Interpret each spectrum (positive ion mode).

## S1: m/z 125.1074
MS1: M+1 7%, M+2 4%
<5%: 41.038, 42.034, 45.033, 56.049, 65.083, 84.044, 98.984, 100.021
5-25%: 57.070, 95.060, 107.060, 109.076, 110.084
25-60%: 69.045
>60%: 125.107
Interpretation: The ion is C7H13N2+. (p = 1.00). RT 798 s. CE 35.
Peaks:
41.038 C3H5+ (C4H8N2 lost)
42.034 C2H4N+ (C5H9N lost)
56.049 C3H6N+ (C4H7N lost)
57.070 C4H9+ (C3H4N2 lost)
69.045 C3H5N2+ (C4H8 lost)
95.060 C5H7N2+ (C2H6 lost)
109.076 C6H9N2+ (CH4 lost)
125.107 C7H13N2+ precursor

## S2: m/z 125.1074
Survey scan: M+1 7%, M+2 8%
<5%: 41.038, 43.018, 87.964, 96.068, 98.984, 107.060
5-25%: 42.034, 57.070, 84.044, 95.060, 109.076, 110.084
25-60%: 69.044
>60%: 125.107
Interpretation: The ion is C7H13N2+. (p = 1.00). RT 793 s. CE 35.
Peaks:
41.038 C3H5+ (C4H8N2 lost)
42.034 C2H4N+ (C5H9N lost)
57.070 C4H9+ (C3H4N2 lost)
69.044 C3H5N2+ (C4H8 lost)
95.060 C5H7N2+ (C2H6 lost)
109.076 C6H9N2+ (CH4 lost)
125.107 C7H13N2+ precursor

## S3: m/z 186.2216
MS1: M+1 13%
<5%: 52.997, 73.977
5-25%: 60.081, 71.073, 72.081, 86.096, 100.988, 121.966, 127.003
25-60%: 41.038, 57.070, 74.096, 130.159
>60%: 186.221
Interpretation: The ion is C12H28N+. (p = 1.00). RT 795 s. CE 35.
Peaks:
41.038 C3H5+
57.070 C4H9+
60.081 C3H10N+
72.081 C4H10N+
74.096 C4H12N+
86.096 C5H12N+
130.159 C8H20N+ (C4H8 lost)
186.221 C12H28N+ precursor

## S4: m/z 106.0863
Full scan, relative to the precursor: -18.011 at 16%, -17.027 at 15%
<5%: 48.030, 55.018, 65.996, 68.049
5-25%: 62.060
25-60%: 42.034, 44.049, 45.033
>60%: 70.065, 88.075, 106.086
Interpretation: Diethanolamine, C4H11NO2, [M+H]+, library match (level 2). SMILES C(CO)NCCO. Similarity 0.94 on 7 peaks. RT 798 s. CE 35.
Peaks:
42.034 C2H4N+ (C2H8O2 lost)
44.049 C2H6N+ (C2H6O2 lost)
45.033 C2H5O+ (C2H7NO lost)
62.060 C2H8NO+ (C2H4O lost)
70.065 C4H8N+ (2 H2O lost)
88.075 C4H10NO+ (H2O lost)
106.086 C4H12NO2+ precursor

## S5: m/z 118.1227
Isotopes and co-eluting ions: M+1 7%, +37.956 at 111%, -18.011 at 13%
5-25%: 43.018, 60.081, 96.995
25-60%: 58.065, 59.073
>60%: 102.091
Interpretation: The ion is C6H16NO+. (p = 1.00). RT 795 s. CE 35.
Peaks:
43.018 C2H3O+ (C4H13N lost)
58.065 C3H8N+ (C3H8O lost)
60.081 C3H10N+ (C3H6O lost)
102.091 C5H12NO+ (CH4 lost)

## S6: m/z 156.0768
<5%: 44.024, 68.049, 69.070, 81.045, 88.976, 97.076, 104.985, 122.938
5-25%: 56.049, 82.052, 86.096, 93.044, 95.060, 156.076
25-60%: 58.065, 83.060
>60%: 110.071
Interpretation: [M+H]+ of histidine (C6H9N3O2); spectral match. NC(Cc1cnc[nH]1)C(=O)O. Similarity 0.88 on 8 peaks. RT 794 s. CE 35.
Peaks:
56.049 C3H6N+
68.049 C4H6N+ (C2H4N2O2 lost)
81.045 C4H5N2+ (*Cc1cnc[nH]1)
83.060 C4H7N2+ (*Cc1cnc[nH]1)
93.044 C5H5N2+ (CH5NO2 lost)
95.060 C5H7N2+ (CH3NO2 lost)
110.071 C5H8N3+ histidine immonium
156.076 C6H10N3O2+ precursor

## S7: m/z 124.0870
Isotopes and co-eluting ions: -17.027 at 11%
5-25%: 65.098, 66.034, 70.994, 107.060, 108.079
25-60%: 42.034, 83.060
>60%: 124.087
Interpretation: The ion is C6H10N3+. (p = 1.00). RT 796 s. CE 35.
Peaks:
42.034 C2H4N+ (C4H6N2 lost)
66.034 C4H4N+ (C2H6N2 lost)
83.060 C4H7N2+ (C2H3N lost)
107.060 C6H7N2+ (NH3 lost)
124.087 C6H10N3+ precursor

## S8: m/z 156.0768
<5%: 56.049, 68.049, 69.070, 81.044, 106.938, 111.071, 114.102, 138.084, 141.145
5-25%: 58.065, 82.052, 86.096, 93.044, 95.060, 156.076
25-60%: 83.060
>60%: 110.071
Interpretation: histidine, C6H9N3O2, [M+H]+, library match (level 2). SMILES NC(Cc1cnc[nH]1)C(=O)O. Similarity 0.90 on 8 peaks. RT 799 s. CE 35.
Peaks:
56.049 C3H6N+
68.049 C4H6N+ (C2H4N2O2 lost)
81.044 C4H5N2+ (*Cc1cnc[nH]1)
83.060 C4H7N2+ (*Cc1cnc[nH]1)
93.044 C5H5N2+ (CH5NO2 lost)
95.060 C5H7N2+ (CH3NO2 lost)
110.071 C5H8N3+ histidine immonium
156.076 C6H10N3O2+ precursor

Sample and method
Organism or sample type: Homo sapiens
Instrument: Thermo Orbitrap Fusion Lumos Tribrid
Method: HILIC positive mode
Treatment: untreated control
Material: CAR-T cells
Health: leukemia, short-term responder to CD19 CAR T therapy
Run details: outcome: Short term responders
Study: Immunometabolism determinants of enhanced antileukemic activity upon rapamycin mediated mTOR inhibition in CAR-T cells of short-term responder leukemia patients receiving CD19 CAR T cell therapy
